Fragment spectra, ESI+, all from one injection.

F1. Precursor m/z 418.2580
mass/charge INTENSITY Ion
120.0442 0.144 C7H6NO+
121.1009 0.055 C9H13+
150.0547 0.092 C8H8NO2+
238.1434 0.082 C13H20NO3+
250.1433 1.000 C14H20NO3+
300.1585 0.140 C18H22NO3+
418.2581 0.326 C24H36NO5+ (precursor)
Likely formula C24H35NO5 ([M+H]+, ion C24H36NO5+). Observed at 324 s.

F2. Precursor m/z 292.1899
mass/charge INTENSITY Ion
95.0488 0.041 C6H7O+
108.0806 0.025 C7H10N+
136.0755 0.307 C8H10NO+
162.0550 0.045 C9H8NO2+
180.0652 0.369 C9H10NO3+
292.1903 1.000 C17H26NO3+ (precursor)
Likely formula C17H25NO3 ([M+H]+, ion C17H26NO3+). Observed at 328 s.
Candidates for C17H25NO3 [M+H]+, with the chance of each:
- octyl 4-acetamidobenzoate, CCCCCCCCOC(=O)c1ccc(NC(C)=O)cc1 (in silico), p=0.14
- CCCCCCCCOC(=O)c1ccc(N(C)C=O)cc1 (in silico), p=0.05
- none of these, p=0.81

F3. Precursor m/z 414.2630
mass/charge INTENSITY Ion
85.1012 0.032
89.0596 0.083
97.0646 0.123 C6H9O+
119.0853 0.166 C9H11+
121.0645 0.124 C8H9O+
133.0645 0.426 C9H9O+
133.0854 0.042
158.0599 0.046 C10H8NO+
165.0907 0.092 C10H13O2+
186.0546 0.128 C11H8NO2+
247.1322 0.218 C15H19O3+
271.1532 0.157
296.1635 1.000 C19H22NO2+
304.1534 0.098 C17H22NO4+
314.1739 0.038
328.1898 0.066 C20H26NO3+
414.2629 0.154 C25H36NO4+ (precursor)
Likely formula C25H35NO4 ([M+H]+, ion C25H36NO4+). Observed at 340 s.
Candidates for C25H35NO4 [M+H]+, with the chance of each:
- Dihydroetorphine, CCCC(C)(O)C1CC23CCC1(OC)C1Oc4c(O)ccc5c4C12CCN(C)C3C5, p=0.14
- none of these, p=0.86

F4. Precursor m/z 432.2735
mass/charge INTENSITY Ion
121.1008 0.074 C9H13+
134.0596 0.233 C8H8NO+
152.0702 0.030
164.0702 0.113 C9H10NO2+
252.1587 0.139 C14H22NO3+
264.1586 1.000 C15H22NO3+
314.1737 0.057 C19H24NO3+
432.2733 0.273 C25H38NO5+ (precursor)
Ion formula C25H38NO5+; adduct and structure open. Observed at 345 s.

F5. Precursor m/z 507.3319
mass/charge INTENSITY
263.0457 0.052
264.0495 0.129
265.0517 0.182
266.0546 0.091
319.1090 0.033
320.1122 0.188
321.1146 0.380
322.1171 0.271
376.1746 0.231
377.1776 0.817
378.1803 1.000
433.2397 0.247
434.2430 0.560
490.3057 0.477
No confident match or formula. Observed at 352 s.

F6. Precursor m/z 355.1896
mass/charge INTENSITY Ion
99.1168 0.035
100.0756 0.046
105.0333 0.110 C7H5O+
151.0387 0.241 C8H7O3+
229.0856 1.000 C14H13O3+
Likely formula C22H26O4 ([M+H]+, ion C22H27O4+). Observed at 361 s.

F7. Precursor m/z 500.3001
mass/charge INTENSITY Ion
107.0854 0.041 C8H11+
121.1009 0.078 C9H13+
134.0598 0.040 C8H8NO+
164.0703 0.084 C9H10NO2+
177.1635 0.087 C13H21+
205.1584 0.116 C14H21O+
264.1589 1.000 C15H22NO3+
338.2107 0.118 C22H28NO2+
456.3102 0.118 C28H42NO4+
500.2991 0.067 C29H42NO6+ (precursor)
Ion formula C29H42NO6+; adduct and structure open. Observed at 365 s.

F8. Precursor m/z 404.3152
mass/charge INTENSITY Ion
107.0490 0.078 C7H7O+
121.1011 0.041 C9H13+
123.1166 0.142 C9H15+
163.1115 1.000 C11H15O+
219.1742 0.497 C15H23O+
229.1584 0.261 C16H21O+
257.1532 0.091
275.1634 0.041 C17H23O3+
281.2468 0.077 C18H33O2+
285.2206 0.196 C20H29O+
313.2153 0.129
331.2257 0.064 C21H31O3+
341.2836 0.030
369.2785 0.042 C25H37O2+
404.3169 0.092 C25H42NO3+ (precursor)
Likely formula C25H38O3 ([M+NH4]+, ion C25H42NO3+). Observed at 375 s.

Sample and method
Organism or sample type: Homo sapiens
Acquired on: Q Exactive
Material: tooth powder
Method: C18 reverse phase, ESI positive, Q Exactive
Clinical group: no disease reported
Extract: methanol-water (1:1)
Study: phase2 1000 teeth
Tags: Teeth, Stains
